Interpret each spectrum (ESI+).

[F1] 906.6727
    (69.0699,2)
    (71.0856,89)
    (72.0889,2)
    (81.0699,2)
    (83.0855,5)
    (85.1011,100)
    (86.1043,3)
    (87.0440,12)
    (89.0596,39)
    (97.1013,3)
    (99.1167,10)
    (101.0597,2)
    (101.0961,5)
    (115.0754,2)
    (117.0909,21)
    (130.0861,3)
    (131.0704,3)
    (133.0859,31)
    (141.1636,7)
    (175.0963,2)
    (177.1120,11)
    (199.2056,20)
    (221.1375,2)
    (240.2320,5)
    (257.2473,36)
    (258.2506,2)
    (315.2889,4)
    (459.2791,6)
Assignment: Ion C45H96NO16+, likely [M+NH4]+ of C45H92O16; structure open. Estimated probability 0.96. tR 480 s.
Ranked candidates for C45H92O16 [M+NH4]+: 16% CCCCCCCCCCOCC(C)OCC(C)OCC(C)OCC(C)OCC(C)OCCOCCOCCOCCOCCOCCOCCOCCOCCOCCO (in silico); 84% something else
Fragment ions: 71.0856 C5H11+; 83.0855 C6H11+; 85.1011 C6H13+; 87.0440 C4H7O2+; 89.0596 C4H9O2+; 99.1167 C7H15+; 101.0961 C6H13O+; 117.0909 C6H13O2+; 133.0859 C6H13O3+; 141.1636 C10H21+; 177.1120 C8H17O4+; 199.2056 C13H27O+; 240.2320 C15H30NO+; 257.2473 C16H33O2+; 459.2791 C20H43O11+

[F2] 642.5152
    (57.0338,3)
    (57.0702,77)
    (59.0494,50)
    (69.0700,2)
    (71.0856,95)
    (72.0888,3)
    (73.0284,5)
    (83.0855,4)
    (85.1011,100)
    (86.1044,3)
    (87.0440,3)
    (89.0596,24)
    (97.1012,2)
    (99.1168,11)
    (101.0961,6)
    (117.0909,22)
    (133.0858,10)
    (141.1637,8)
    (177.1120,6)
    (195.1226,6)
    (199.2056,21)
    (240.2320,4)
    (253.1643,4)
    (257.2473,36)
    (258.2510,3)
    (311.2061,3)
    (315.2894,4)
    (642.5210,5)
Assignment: Ion C33H72NO10+, likely [M+NH4]+ of C33H68O10; structure open. Estimated probability 0.98. tR 490 s.
Ranked candidates for C33H68O10 [M+NH4]+: 21% CCCCCCCCCCOCC(C)OCC(C)OCC(C)OCC(C)OCC(C)OCCOCCOCCOCCO (in silico); 79% something else
Fragment ions: 57.0702 C4H9+; 59.0494 C3H7O+; 71.0856 C5H11+; 73.0284 C3H5O2+; 83.0855 C6H11+; 85.1011 C6H13+; 89.0596 C4H9O2+; 99.1168 C7H15+; 101.0961 C6H13O+; 117.0909 C6H13O2+; 133.0858 C6H13O3+; 141.1637 C10H21+; 177.1120 C8H17O4+; 195.1226 C8H19O5+; 199.2056 C13H27O+; 240.2320 C15H30NO+; 253.1643 C11H25O6+; 257.2473 C16H33O2+; 642.5210 C33H72NO10+ precursor

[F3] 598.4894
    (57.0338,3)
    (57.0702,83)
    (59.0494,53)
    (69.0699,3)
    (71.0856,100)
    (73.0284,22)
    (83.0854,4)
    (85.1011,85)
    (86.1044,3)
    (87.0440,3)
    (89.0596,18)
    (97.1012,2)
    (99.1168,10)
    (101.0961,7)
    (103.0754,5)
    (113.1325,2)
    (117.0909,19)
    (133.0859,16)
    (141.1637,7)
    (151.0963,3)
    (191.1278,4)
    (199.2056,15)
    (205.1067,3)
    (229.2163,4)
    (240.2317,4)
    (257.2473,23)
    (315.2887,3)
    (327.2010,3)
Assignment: Ion C31H68NO9+, likely [M+NH4]+ of C31H64O9; structure open. Estimated probability 0.91. tR 491 s.
Ranked candidates for C31H64O9 [M+NH4]+: 13% CCCCCCCCCCOCC(C)OCC(C)OCC(C)OCC(C)OCC(C)OCCOCCOCCO (in silico); 87% something else
Fragment ions: 57.0702 C4H9+; 59.0494 C3H7O+; 71.0856 C5H11+; 73.0284 C3H5O2+; 85.1011 C6H13+; 99.1168 C7H15+; 101.0961 C6H13O+; 103.0754 C5H11O2+; 117.0909 C6H13O2+; 141.1637 C10H21+; 199.2056 C13H27O+; 257.2473 C16H33O2+

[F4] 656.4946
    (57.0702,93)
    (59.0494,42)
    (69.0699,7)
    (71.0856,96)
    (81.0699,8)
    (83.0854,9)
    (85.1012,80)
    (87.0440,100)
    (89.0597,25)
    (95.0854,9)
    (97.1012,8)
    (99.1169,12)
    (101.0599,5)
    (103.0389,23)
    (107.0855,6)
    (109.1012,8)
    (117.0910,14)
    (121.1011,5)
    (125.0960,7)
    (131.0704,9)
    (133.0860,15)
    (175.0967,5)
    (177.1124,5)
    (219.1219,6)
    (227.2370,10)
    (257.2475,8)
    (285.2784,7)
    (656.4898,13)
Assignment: Ion C33H70NO11+, likely [M+NH4]+ of C33H66O11; structure open. Estimated probability 0.91. tR 492 s.
Fragment ions: 57.0702 C4H9+; 59.0494 C3H7O+; 69.0699 C5H9+; 71.0856 C5H11+; 81.0699 C6H9+; 83.0854 C6H11+; 85.1012 C6H13+; 87.0440 C4H7O2+; 89.0597 C4H9O2+; 95.0854 C7H11+; 97.1012 C7H13+; 99.1169 C7H15+; 101.0599 C5H9O2+; 103.0389 C4H7O3+; 107.0855 C8H11+; 109.1012 C8H13+; 117.0910 C6H13O2+; 121.1011 C9H13+; 125.0960 C8H13O+; 131.0704 C6H11O3+; 133.0860 C6H13O3+; 175.0967 C8H15O4+; 177.1124 C8H17O4+; 219.1219 C10H19O5+; 227.2370 C15H31O+; 257.2475 C16H33O2+; 285.2784 C18H37O2+; 656.4898 C33H70NO11+ precursor

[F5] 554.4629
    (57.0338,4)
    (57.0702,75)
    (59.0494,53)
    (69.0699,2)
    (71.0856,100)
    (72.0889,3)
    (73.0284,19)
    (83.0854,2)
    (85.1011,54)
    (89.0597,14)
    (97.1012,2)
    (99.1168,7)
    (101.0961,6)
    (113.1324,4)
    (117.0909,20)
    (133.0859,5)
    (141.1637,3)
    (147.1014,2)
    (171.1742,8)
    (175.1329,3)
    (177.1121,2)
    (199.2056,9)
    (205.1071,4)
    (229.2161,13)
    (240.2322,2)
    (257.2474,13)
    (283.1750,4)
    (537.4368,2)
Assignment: Ion C29H64NO8+, likely [M+NH4]+ of C29H60O8; structure open. Estimated probability 0.95. tR 492 s.
Ranked candidates for C29H60O8 [M+NH4]+: 22% CCCCCCCCCCOCC(C)OCC(C)OCC(C)OCC(C)OCC(C)OCCOCCO (in silico); 78% something else
Fragment ions: 57.0702 C4H9+; 59.0494 C3H7O+; 71.0856 C5H11+; 73.0284 C3H5O2+; 85.1011 C6H13+; 99.1168 C7H15+; 101.0961 C6H13O+; 113.1324 C8H17+; 117.0909 C6H13O2+; 171.1742 C11H23O+; 199.2056 C13H27O+; 205.1071 C9H17O5+; 229.2161 C14H29O2+; 257.2474 C16H33O2+

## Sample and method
Source given for the study: built environment
MS platform: Q Exactive
Run details: method: C18 positive ESI Q Exactive Plus; surface location: building_door_handle; extract: 50% ethanol; material: metal surface swab; setting: office building
Dataset: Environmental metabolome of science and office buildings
